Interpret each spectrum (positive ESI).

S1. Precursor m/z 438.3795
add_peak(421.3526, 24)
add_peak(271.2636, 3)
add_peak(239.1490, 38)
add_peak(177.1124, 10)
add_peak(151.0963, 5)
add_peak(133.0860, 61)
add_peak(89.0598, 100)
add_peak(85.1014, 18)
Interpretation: C23H52NO6+; most likely C23H48O6 as [M+NH4]+. No structure assigned. Class: Organooxygen compounds. (p = 0.99). Eluted at 6.1 min.
Peak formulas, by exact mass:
85.1014 C6H13+
151.0963 C6H15O4+
239.1490 C10H23O6+
421.3526 C23H49O6+ (loss of NH3)
Candidates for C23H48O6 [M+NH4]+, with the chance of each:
2-[2-[2-[2-(2-tridecoxyethoxy)ethoxy]ethoxy]ethoxy]ethanol, CCCCCCCCCCCCCOCCOCCOCCOCCOCCO: 0.30
something else: 0.70

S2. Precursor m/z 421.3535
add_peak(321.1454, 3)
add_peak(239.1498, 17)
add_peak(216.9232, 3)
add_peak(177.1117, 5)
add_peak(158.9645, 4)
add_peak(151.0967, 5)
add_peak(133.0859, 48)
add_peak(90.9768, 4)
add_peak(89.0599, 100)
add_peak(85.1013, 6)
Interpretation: C23H49O6+; most likely C23H48O6 as [M+H]+. No structure assigned. Class: Organooxygen compounds. (p = 0.98). Eluted at 6.2 min.
Peak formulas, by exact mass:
85.1013 C6H13+
151.0967 C6H15O4+
239.1498 C10H23O6+
Candidates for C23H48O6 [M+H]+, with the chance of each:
2-[2-[2-[2-(2-tridecoxyethoxy)ethoxy]ethoxy]ethoxy]ethanol, CCCCCCCCCCCCCOCCOCCOCCOCCOCCO: 0.16
CCCCCCCCCCCC(C)OCCOCCOCCOCCOCCO (in silico): 0.08
something else: 0.76

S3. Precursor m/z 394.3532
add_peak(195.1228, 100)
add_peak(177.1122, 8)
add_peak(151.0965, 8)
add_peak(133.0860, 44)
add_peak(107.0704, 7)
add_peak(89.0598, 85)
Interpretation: C21H48NO5+; most likely C21H44O5 as [M+NH4]+. No structure assigned. Class: Organooxygen compounds. (p = 0.98). Eluted at 6.2 min.
Peak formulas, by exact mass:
107.0704 C4H11O3+
151.0965 C6H15O4+
195.1228 C8H19O5+
Candidates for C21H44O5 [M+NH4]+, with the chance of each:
2-[2-[2-(2-tridecoxyethoxy)ethoxy]ethoxy]ethanol, CCCCCCCCCCCCCOCCOCCOCCOCCO: 0.13
2-[2-[2-(2-tridecan-7-yloxyethoxy)ethoxy]ethoxy]ethanol, CCCCCCC(CCCCCC)OCCOCCOCCOCCO: 0.06
CCCCCCCCCCCC(C)OCCOCCOCCOCCO (in silico): 0.04
something else: 0.77

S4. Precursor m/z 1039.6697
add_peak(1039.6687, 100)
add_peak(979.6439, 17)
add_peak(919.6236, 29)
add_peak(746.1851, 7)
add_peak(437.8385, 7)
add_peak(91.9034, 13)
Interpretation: No annotation. Eluted at 6.2 min.

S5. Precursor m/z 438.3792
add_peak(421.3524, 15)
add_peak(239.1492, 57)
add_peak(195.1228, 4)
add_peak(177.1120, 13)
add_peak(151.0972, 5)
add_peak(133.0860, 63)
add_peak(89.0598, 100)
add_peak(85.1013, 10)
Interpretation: C23H52NO6+; most likely C23H48O6 as [M+NH4]+. No structure assigned. Class: Organooxygen compounds. (p = 0.98). Eluted at 6.2 min.
Peak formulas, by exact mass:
85.1013 C6H13+
151.0972 C6H15O4+
195.1228 C8H19O5+
239.1492 C10H23O6+
421.3524 C23H49O6+ (loss of NH3)
Candidates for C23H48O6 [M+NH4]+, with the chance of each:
2-[2-[2-[2-(2-tridecoxyethoxy)ethoxy]ethoxy]ethoxy]ethanol, CCCCCCCCCCCCCOCCOCCOCCOCCOCCO: 0.30
something else: 0.70

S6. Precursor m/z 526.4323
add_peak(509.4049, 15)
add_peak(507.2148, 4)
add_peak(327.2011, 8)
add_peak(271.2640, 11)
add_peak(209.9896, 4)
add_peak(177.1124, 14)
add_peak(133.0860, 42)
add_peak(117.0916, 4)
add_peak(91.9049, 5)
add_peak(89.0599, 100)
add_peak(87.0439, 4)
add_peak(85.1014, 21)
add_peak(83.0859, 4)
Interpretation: C27H60NO8+; most likely C27H56O8 as [M+NH4]+. No structure assigned. Class: Organooxygen compounds. (p = 0.95). Eluted at 6.3 min.
Peak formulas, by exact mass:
83.0859 C6H11+
85.1014 C6H13+
87.0439 C4H7O2+
117.0916 C6H13O2+
271.2640 C17H35O2+
327.2011 C14H31O8+
509.4049 C27H57O8+ (loss of NH3)
Candidates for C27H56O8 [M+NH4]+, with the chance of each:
CCCCCCCCCCCCCOCCOCCOCCOCCOCCOCCOCCO: 0.19
CCCCCCCCCCCC(C)OCCOCCOCCOCCOCCOCCOCCO (in silico): 0.10
something else: 0.71

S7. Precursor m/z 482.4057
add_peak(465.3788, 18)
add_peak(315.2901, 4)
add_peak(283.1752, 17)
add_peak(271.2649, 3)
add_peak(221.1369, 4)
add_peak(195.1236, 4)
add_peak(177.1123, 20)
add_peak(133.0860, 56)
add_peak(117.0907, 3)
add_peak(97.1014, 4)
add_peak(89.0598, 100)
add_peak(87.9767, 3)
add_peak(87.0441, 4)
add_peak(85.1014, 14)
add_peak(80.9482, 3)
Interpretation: C25H56NO7+; most likely C25H52O7 as [M+NH4]+. No structure assigned. Class: Organooxygen compounds. (p = 0.98). Eluted at 6.3 min.
Peak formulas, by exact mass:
85.1014 C6H13+
195.1236 C8H19O5+
283.1752 C12H27O7+
465.3788 C25H53O7+ (loss of NH3)
Candidates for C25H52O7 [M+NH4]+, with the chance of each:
CCCCCCCCCCCCCOCCOCCOCCOCCOCCOCCO: 0.30
CC(C)CCCCCCCCCCOCCOCCOCCOCCOCCOCCO: 0.09
something else: 0.61

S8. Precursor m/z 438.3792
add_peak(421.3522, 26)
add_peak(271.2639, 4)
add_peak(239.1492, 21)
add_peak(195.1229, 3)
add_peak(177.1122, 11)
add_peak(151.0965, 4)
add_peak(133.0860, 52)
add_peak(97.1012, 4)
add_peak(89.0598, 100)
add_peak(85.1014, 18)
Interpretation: C23H52NO6+; most likely C23H48O6 as [M+NH4]+. No structure assigned. Class: Organooxygen compounds. (p = 0.99). Eluted at 6.3 min.
Peak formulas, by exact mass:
85.1014 C6H13+
239.1492 C10H23O6+
421.3522 C23H49O6+ (loss of NH3)
Candidates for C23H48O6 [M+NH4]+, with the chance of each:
2-[2-[2-[2-(2-tridecoxyethoxy)ethoxy]ethoxy]ethoxy]ethanol, CCCCCCCCCCCCCOCCOCCOCCOCCOCCO: 0.30
something else: 0.70

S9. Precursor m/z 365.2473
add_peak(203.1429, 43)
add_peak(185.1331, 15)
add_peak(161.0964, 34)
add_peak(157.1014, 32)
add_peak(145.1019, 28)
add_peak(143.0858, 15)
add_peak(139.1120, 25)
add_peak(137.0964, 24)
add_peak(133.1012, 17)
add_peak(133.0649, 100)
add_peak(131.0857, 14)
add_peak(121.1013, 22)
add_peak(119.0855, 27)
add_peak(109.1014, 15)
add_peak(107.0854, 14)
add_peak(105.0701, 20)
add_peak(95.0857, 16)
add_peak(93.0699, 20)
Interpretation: C25H33O2+; most likely C25H32O2 as [M+H]+. No structure assigned. Class: Prenol lipids. (p = 0.99). Eluted at 6.4 min.
Peak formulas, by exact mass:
93.0699 C7H9+
95.0857 C7H11+
105.0701 C8H9+
107.0854 C8H11+
109.1014 C8H13+
119.0855 C9H11+
121.1013 C9H13+
131.0857 C10H11+
133.0649 C9H9O+
133.1012 C10H13+
137.0964 C9H13O+
139.1120 C9H15O+
143.0858 C11H11+
145.1019 C11H13+
157.1014 C12H13+
161.0964 C11H13O+
185.1331 C14H17+
203.1429 C14H19O+
Candidates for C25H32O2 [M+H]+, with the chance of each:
CC(C=O)=CC=CC=C(C)C=CC=C(C)C=CC1=C(C)C(=O)CCC1(C)C (in silico): 0.09
CC(C=CC1=C(O)CCCC1(C)C)=CC=CC(C)=Cc1ccc(O)c(C)c1: 0.04
something else: 0.87

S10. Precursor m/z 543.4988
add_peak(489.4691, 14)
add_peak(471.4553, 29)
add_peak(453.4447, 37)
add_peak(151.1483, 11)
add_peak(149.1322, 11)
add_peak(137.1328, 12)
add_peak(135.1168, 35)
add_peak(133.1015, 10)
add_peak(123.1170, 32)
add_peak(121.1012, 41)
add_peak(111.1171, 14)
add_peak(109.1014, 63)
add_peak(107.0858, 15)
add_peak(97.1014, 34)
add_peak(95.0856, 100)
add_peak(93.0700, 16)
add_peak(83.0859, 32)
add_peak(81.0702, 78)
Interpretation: C33H67O5+; most likely C33H66O5 as [M+H]+. No structure assigned. (p = 0.99). Eluted at 6.5 min.
Peak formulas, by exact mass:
81.0702 C6H9+
83.0859 C6H11+
93.0700 C7H9+
95.0856 C7H11+
97.1014 C7H13+
107.0858 C8H11+
109.1014 C8H13+
111.1171 C8H15+
121.1012 C9H13+
123.1170 C9H15+
133.1015 C10H13+
135.1168 C10H15+
137.1328 C10H17+
149.1322 C11H17+
151.1483 C11H19+
453.4447 C33H57+ (loss of H10O5)
471.4553 C33H59O+ (loss of H8O4)
Candidates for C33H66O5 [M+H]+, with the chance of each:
2-[2,2,3,3-tetrakis(2-hydroxyethyl)cyclotricosyl]ethanol, OCCC1CCCCCCCCCCCCCCCCCCCCC(CCO)(CCO)C1(CCO)CCO: 0.13
cyclotritriacontane-1,1,2,2,3-pentol, OC1CCCCCCCCCCCCCCCCCCCCCCCCCCCCCCC(O)(O)C1(O)O: 0.10
[2,2,3,3-tetrakis(hydroxymethyl)cyclooctacosyl]methanol, OCC1CCCCCCCCCCCCCCCCCCCCCCCCCC(CO)(CO)C1(CO)CO: 0.07
something else: 0.70

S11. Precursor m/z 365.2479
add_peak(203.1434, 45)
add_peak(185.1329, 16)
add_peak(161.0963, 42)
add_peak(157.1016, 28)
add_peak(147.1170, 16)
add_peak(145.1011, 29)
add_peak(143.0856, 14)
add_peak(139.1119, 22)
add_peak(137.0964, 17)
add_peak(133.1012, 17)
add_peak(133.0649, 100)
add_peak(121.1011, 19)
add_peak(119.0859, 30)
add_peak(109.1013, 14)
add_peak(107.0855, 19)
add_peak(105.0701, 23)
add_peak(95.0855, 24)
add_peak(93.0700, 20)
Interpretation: C25H33O2+; most likely C25H32O2 as [M+H]+. No structure assigned. Class: Prenol lipids. (p = 0.98). Eluted at 6.6 min.
Peak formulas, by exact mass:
93.0700 C7H9+
95.0855 C7H11+
105.0701 C8H9+
107.0855 C8H11+
109.1013 C8H13+
119.0859 C9H11+
121.1011 C9H13+
133.0649 C9H9O+
133.1012 C10H13+
137.0964 C9H13O+
139.1119 C9H15O+
143.0856 C11H11+
145.1011 C11H13+
147.1170 C11H15+
157.1016 C12H13+
161.0963 C11H13O+
185.1329 C14H17+
203.1434 C14H19O+
Candidates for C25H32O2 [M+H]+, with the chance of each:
CC(C=O)=CC=CC=C(C)C=CC=C(C)C=CC1=C(C)C(=O)CCC1(C)C (in silico): 0.09
CC(C=CC1=C(O)CCCC1(C)C)=CC=CC(C)=Cc1ccc(O)c(C)c1: 0.04
something else: 0.87

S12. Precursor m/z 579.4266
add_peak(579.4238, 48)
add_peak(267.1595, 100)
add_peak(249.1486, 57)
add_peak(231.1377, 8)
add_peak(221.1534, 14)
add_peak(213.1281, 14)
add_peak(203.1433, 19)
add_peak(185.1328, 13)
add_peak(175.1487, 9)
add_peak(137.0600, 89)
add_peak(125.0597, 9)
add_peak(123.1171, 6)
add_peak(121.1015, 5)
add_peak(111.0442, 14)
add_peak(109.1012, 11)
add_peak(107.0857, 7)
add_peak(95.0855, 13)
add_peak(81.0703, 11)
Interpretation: The ion is C34H59O7+. (p = 0.95). Eluted at 7.3 min.
Peak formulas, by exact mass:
81.0703 C6H9+
95.0855 C7H11+
107.0857 C8H11+
109.1012 C8H13+
111.0442 C6H7O2+
121.1015 C9H13+
123.1171 C9H15+
125.0597 C7H9O2+
137.0600 C8H9O2+
175.1487 C13H19+
185.1328 C14H17+
203.1433 C14H19O+
213.1281 C15H17O+
221.1534 C14H21O2+
231.1377 C15H19O2+
249.1486 C15H21O3+
267.1595 C15H23O4+
579.4238 C34H59O7+ (precursor)

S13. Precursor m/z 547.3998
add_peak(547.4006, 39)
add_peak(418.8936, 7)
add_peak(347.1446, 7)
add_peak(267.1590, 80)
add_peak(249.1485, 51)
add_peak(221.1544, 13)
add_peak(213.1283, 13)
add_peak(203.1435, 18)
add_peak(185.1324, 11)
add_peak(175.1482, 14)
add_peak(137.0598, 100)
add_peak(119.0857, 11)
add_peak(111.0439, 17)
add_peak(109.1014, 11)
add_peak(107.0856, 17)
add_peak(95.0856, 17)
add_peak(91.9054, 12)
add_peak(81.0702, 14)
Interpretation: Tentative composition C33H55O6+. (p = 0.81). Eluted at 7.4 min.
Peak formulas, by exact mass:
81.0702 C6H9+
95.0856 C7H11+
107.0856 C8H11+
109.1014 C8H13+
111.0439 C6H7O2+
119.0857 C9H11+
137.0598 C8H9O2+
175.1482 C13H19+
185.1324 C14H17+
203.1435 C14H19O+
213.1283 C15H17O+
221.1544 C14H21O2+
249.1485 C15H21O3+
267.1590 C15H23O4+
547.4006 C33H55O6+ (precursor)

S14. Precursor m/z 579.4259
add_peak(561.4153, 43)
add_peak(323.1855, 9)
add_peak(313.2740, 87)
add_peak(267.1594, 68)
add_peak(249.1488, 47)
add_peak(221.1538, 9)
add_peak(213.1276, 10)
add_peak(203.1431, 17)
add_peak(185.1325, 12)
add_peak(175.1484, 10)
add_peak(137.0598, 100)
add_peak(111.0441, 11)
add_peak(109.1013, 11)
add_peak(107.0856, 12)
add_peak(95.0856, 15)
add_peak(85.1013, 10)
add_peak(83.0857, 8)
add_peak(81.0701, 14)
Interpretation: C34H59O7+; most likely C34H58O7 as [M+H]+. No structure assigned. (p = 0.82). Eluted at 7.9 min.
Peak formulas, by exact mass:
81.0701 C6H9+
83.0857 C6H11+
85.1013 C6H13+
95.0856 C7H11+
107.0856 C8H11+
109.1013 C8H13+
111.0441 C6H7O2+
137.0598 C8H9O2+
175.1484 C13H19+
185.1325 C14H17+
203.1431 C14H19O+
213.1276 C15H17O+
221.1538 C14H21O2+
249.1488 C15H21O3+
267.1594 C15H23O4+
313.2740 C19H37O3+
323.1855 C18H27O5+
561.4153 C34H57O6+ (loss of H2O)

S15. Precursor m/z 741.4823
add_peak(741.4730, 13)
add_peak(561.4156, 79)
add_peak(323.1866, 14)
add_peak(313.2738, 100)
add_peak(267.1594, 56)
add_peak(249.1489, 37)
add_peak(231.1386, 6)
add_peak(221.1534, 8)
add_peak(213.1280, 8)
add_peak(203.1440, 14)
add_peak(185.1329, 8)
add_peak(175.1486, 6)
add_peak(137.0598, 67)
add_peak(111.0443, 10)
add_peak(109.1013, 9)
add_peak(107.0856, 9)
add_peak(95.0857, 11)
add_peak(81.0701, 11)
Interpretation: The ion is C40H69O12+. (p = 0.93). Eluted at 7.9 min.
Peak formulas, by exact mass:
81.0701 C6H9+
95.0857 C7H11+
107.0856 C8H11+
109.1013 C8H13+
111.0443 C6H7O2+
137.0598 C8H9O2+
175.1486 C13H19+
185.1329 C14H17+
203.1440 C14H19O+
213.1280 C15H17O+
221.1534 C14H21O2+
231.1386 C15H19O2+
249.1489 C15H21O3+
267.1594 C15H23O4+
313.2738 C19H37O3+
323.1866 C18H27O5+
561.4156 C34H57O6+
741.4730 C40H69O12+ (precursor)

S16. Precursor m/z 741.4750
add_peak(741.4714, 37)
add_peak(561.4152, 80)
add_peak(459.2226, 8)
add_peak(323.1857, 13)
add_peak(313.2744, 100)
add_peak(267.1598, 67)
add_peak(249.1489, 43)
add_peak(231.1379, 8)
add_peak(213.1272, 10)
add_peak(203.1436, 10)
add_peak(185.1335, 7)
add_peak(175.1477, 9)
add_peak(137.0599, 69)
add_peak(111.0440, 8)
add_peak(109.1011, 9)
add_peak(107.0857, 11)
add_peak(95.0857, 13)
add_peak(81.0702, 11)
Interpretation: The ion is C40H69O12+. (p = 0.93). Eluted at 7.9 min.
Peak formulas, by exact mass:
81.0702 C6H9+
95.0857 C7H11+
107.0857 C8H11+
109.1011 C8H13+
111.0440 C6H7O2+
137.0599 C8H9O2+
175.1477 C13H19+
185.1335 C14H17+
203.1436 C14H19O+
213.1272 C15H17O+
231.1379 C15H19O2+
249.1489 C15H21O3+
267.1598 C15H23O4+
313.2744 C19H37O3+
323.1857 C18H27O5+
459.2226 C22H35O10+
561.4152 C34H57O6+
741.4714 C40H69O12+ (precursor)

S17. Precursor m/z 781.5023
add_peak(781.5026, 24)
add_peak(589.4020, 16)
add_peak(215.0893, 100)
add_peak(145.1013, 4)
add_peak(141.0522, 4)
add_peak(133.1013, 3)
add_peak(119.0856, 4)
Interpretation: C48H70NaO7+; most likely C48H70O7 as [M+Na]+. No structure assigned. Class: Prenol lipids. (p = 0.98). Eluted at 8.2 min.
Peak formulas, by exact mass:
141.0522 C5H10NaO3+
145.1013 C11H13+
215.0893 C8H16NaO5+
589.4020 C40H54NaO2+
781.5026 C48H70NaO7+ (precursor)
Candidates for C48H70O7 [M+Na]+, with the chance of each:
Myxol 2'-(2,4-di-O-methyl-fucoside), COC1C(C)OC(OC(C=CC(C)=CC=CC(C)=CC=CC(C)=CC=CC=C(C)C=CC=C(C)C=CC2=C(C)CC(O)CC2(C)C)C(C)(C)O)C(OC)C1O: 0.43
something else: 0.57

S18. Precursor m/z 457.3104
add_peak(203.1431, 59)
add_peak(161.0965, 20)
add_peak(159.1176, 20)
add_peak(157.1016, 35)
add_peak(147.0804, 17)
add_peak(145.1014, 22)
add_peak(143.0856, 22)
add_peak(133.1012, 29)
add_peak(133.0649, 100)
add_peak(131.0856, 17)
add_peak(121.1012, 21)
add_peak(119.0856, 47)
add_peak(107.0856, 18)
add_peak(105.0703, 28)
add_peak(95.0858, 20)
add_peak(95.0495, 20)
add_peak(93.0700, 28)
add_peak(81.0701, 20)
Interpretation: C32H41O2+; most likely C32H40O2 as [M+H]+. No structure assigned. Class: Prenol lipids. (p = 0.93). Eluted at 8.4 min.
Peak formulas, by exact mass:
81.0701 C6H9+
93.0700 C7H9+
95.0495 C6H7O+
95.0858 C7H11+
105.0703 C8H9+
107.0856 C8H11+
119.0856 C9H11+
121.1012 C9H13+
131.0856 C10H11+
133.0649 C9H9O+
133.1012 C10H13+
143.0856 C11H11+
145.1014 C11H13+
147.0804 C10H11O+
157.1016 C12H13+
159.1176 C12H15+
161.0965 C11H13O+
203.1431 C14H19O+
Candidates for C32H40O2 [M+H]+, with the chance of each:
CC(C=CC=C(C)C=CC=O)=CC=CC=C(C)C=CC=C(C)C=CC1=C(C)C(=O)CCC1(C)C (in silico): 0.21
something else: 0.79

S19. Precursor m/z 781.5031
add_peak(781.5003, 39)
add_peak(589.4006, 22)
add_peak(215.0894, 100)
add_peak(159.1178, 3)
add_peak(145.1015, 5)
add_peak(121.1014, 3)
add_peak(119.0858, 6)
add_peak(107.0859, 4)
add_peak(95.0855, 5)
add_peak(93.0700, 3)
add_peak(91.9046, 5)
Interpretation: C48H70NaO7+; most likely C48H70O7 as [M+Na]+. No structure assigned. Class: Prenol lipids. (p = 0.98). Eluted at 8.6 min.
Peak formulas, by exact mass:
95.0855 C7H11+
119.0858 C9H11+
145.1015 C11H13+
215.0894 C8H16NaO5+
589.4006 C40H54NaO2+
781.5003 C48H70NaO7+ (precursor)
Candidates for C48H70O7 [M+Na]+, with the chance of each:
Myxol 2'-(2,4-di-O-methyl-fucoside), COC1C(C)OC(OC(C=CC(C)=CC=CC(C)=CC=CC(C)=CC=CC=C(C)C=CC=C(C)C=CC2=C(C)CC(O)CC2(C)C)C(C)(C)O)C(OC)C1O: 0.43
something else: 0.57

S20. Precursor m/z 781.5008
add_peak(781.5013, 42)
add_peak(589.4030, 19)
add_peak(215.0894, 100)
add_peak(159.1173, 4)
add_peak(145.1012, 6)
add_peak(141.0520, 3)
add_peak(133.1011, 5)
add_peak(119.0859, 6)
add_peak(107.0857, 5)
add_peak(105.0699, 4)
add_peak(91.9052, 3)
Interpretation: C48H70NaO7+; most likely C48H70O7 as [M+Na]+. No structure assigned. Class: Prenol lipids. (p = 0.97). Eluted at 8.6 min.
Peak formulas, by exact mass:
105.0699 C8H9+
107.0857 C8H11+
119.0859 C9H11+
133.1011 C10H13+
145.1012 C11H13+
159.1173 C12H15+
215.0894 C8H16NaO5+
589.4030 C40H54NaO2+
781.5013 C48H70NaO7+ (precursor)
Candidates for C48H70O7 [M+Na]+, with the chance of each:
Myxol 2'-(2,4-di-O-methyl-fucoside), COC1C(C)OC(OC(C=CC(C)=CC=CC(C)=CC=CC(C)=CC=CC=C(C)C=CC=C(C)C=CC2=C(C)CC(O)CC2(C)C)C(C)(C)O)C(OC)C1O: 0.43
something else: 0.57

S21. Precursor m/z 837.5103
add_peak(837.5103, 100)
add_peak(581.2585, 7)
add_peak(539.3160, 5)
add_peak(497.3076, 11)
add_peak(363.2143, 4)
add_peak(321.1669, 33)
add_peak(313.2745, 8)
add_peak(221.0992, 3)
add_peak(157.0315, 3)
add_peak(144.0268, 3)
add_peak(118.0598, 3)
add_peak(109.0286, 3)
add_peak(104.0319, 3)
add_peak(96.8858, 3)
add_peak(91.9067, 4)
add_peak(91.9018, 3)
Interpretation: Unknown. Eluted at 8.6 min.

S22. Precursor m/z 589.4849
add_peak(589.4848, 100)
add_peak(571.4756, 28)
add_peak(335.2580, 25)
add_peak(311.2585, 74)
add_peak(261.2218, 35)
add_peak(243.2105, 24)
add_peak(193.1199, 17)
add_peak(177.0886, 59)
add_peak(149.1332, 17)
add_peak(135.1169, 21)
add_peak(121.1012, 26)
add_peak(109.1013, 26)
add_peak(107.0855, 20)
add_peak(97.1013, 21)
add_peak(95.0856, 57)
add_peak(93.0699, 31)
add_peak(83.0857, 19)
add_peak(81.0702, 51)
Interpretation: C37H65O5+; most likely C37H64O5 as [M+H]+. No structure assigned. Class: Glycerolipids. (p = 0.93). Eluted at 8.7 min.
Peak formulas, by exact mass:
81.0702 C6H9+
83.0857 C6H11+
93.0699 C7H9+
95.0856 C7H11+
97.1013 C7H13+
107.0855 C8H11+
109.1013 C8H13+
121.1012 C9H13+
135.1169 C10H15+
149.1332 C11H17+
243.2105 C18H27+
261.2218 C18H29O+
311.2585 C19H35O3+
335.2580 C21H35O3+
589.4848 C37H65O5+ (precursor)

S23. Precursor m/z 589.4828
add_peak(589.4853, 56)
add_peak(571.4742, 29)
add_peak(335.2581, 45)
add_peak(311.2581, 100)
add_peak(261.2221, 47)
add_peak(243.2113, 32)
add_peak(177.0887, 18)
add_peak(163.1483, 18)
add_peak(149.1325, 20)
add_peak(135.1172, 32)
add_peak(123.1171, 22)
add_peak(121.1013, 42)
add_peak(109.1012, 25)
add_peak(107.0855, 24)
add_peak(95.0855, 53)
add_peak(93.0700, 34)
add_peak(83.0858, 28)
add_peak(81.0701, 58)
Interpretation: C37H65O5+; most likely C37H64O5 as [M+H]+. No structure assigned. Class: Glycerolipids. (p = 0.94). Eluted at 8.7 min.
Peak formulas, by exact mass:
81.0701 C6H9+
83.0858 C6H11+
93.0700 C7H9+
95.0855 C7H11+
107.0855 C8H11+
109.1012 C8H13+
121.1013 C9H13+
123.1171 C9H15+
135.1172 C10H15+
149.1325 C11H17+
163.1483 C12H19+
243.2113 C18H27+
261.2221 C18H29O+
311.2581 C19H35O3+
335.2581 C21H35O3+
571.4742 C37H63O4+ (loss of H2O)
589.4853 C37H65O5+ (precursor)

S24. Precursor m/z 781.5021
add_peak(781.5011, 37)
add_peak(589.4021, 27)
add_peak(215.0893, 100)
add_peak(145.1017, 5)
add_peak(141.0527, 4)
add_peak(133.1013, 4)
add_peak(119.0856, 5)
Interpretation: C48H70NaO7+; most likely C48H70O7 as [M+Na]+. No structure assigned. Class: Prenol lipids. (p = 0.99). Eluted at 8.8 min.
Peak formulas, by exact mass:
119.0856 C9H11+
145.1017 C11H13+
215.0893 C8H16NaO5+
589.4021 C40H54NaO2+
781.5011 C48H70NaO7+ (precursor)
Candidates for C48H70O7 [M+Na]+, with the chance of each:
Myxol 2'-(2,4-di-O-methyl-fucoside), COC1C(C)OC(OC(C=CC(C)=CC=CC(C)=CC=CC(C)=CC=CC=C(C)C=CC=C(C)C=CC2=C(C)CC(O)CC2(C)C)C(C)(C)O)C(OC)C1O: 0.43
something else: 0.57

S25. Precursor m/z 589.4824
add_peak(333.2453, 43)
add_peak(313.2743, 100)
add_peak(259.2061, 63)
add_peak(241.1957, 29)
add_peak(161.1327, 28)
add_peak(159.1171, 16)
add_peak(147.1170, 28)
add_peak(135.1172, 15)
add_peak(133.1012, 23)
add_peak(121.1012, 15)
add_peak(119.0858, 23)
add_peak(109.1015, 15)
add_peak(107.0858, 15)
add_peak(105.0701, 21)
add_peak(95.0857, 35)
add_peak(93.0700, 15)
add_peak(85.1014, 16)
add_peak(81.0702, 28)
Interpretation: C37H65O5+; most likely C37H64O5 as [M+H]+. No structure assigned. Class: Glycerolipids. (p = 0.92). Eluted at 8.9 min.
Peak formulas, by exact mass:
81.0702 C6H9+
85.1014 C6H13+
93.0700 C7H9+
95.0857 C7H11+
105.0701 C8H9+
107.0858 C8H11+
109.1015 C8H13+
119.0858 C9H11+
121.1012 C9H13+
133.1012 C10H13+
135.1172 C10H15+
147.1170 C11H15+
159.1171 C12H15+
161.1327 C12H17+
241.1957 C18H25+
259.2061 C18H27O+
313.2743 C19H37O3+

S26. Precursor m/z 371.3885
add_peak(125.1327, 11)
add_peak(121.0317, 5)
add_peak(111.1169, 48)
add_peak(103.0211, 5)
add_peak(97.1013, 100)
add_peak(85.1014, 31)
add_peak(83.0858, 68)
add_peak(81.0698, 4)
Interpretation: C24H51O2+; most likely C24H50O2 as [M+H]+. No structure assigned. Class: Fatty Acyls. (p = 0.93). Eluted at 8.9 min.
Peak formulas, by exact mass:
81.0698 C6H9+
83.0858 C6H11+
85.1014 C6H13+
97.1013 C7H13+
111.1169 C8H15+
125.1327 C9H17+
Candidates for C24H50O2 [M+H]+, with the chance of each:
tetracosane-1,14-diol, CCCCCCCCCCC(O)CCCCCCCCCCCCCO: 0.12
tetracosane-1,15-diol, CCCCCCCCCC(O)CCCCCCCCCCCCCCO: 0.09
tetracosane-1,12-diol, CCCCCCCCCCCCC(O)CCCCCCCCCCCO: 0.08
1,24-Tetracosanediol, OCCCCCCCCCCCCCCCCCCCCCCCCO: 0.05
CCCCCCCCCCCC(O)CCCCCCCCCCCCO (in silico): 0.04
something else: 0.62

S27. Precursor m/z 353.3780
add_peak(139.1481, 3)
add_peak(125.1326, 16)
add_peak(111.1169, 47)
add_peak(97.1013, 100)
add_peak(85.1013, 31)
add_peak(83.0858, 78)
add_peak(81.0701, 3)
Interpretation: The ion is C24H49O+. Class: Fatty Acyls. (p = 0.97). Eluted at 9.1 min.
Peak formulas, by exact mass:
83.0858 C6H11+
85.1013 C6H13+
97.1013 C7H13+
111.1169 C8H15+
125.1326 C9H17+

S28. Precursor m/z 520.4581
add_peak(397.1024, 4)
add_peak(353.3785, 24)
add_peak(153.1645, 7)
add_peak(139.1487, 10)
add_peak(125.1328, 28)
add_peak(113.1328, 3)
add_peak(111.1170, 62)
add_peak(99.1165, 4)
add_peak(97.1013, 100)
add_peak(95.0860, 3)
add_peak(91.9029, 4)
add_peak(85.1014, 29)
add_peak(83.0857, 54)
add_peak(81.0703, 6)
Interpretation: C29H62NO6+; most likely C29H58O6 as [M+NH4]+. No structure assigned. (p = 0.94). Eluted at 9.2 min.
Peak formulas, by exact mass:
81.0703 C6H9+
83.0857 C6H11+
85.1014 C6H13+
97.1013 C7H13+
111.1170 C8H15+
125.1328 C9H17+
139.1487 C10H19+
153.1645 C11H21+
353.3785 C24H49O+

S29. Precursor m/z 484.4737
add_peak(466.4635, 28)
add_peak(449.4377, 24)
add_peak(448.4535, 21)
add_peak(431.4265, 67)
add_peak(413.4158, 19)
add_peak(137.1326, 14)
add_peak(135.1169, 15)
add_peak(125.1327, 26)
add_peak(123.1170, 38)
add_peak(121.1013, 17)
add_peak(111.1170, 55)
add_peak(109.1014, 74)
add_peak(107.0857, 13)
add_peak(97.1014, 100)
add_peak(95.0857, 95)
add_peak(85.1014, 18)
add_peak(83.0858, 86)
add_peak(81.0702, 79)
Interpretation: The ion is C30H62NO3+. Class: Fatty Acyls. (p = 0.99). Eluted at 9.3 min.
Peak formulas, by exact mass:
81.0702 C6H9+
83.0858 C6H11+
85.1014 C6H13+
95.0857 C7H11+
97.1014 C7H13+
107.0857 C8H11+
109.1014 C8H13+
111.1170 C8H15+
121.1013 C9H13+
123.1170 C9H15+
125.1327 C9H17+
135.1169 C10H15+
137.1326 C10H17+
413.4158 C30H53+ (loss of H9NO3)
431.4265 C30H55O+ (loss of 2 H2O + NH3)
448.4535 C30H58NO+ (loss of 2 H2O)
466.4635 C30H60NO2+ (loss of H2O)

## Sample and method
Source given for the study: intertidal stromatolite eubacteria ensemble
MS platform: Q Exactive
Preparation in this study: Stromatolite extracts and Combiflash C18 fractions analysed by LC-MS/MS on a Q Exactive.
Setting: intertidal pool
Study: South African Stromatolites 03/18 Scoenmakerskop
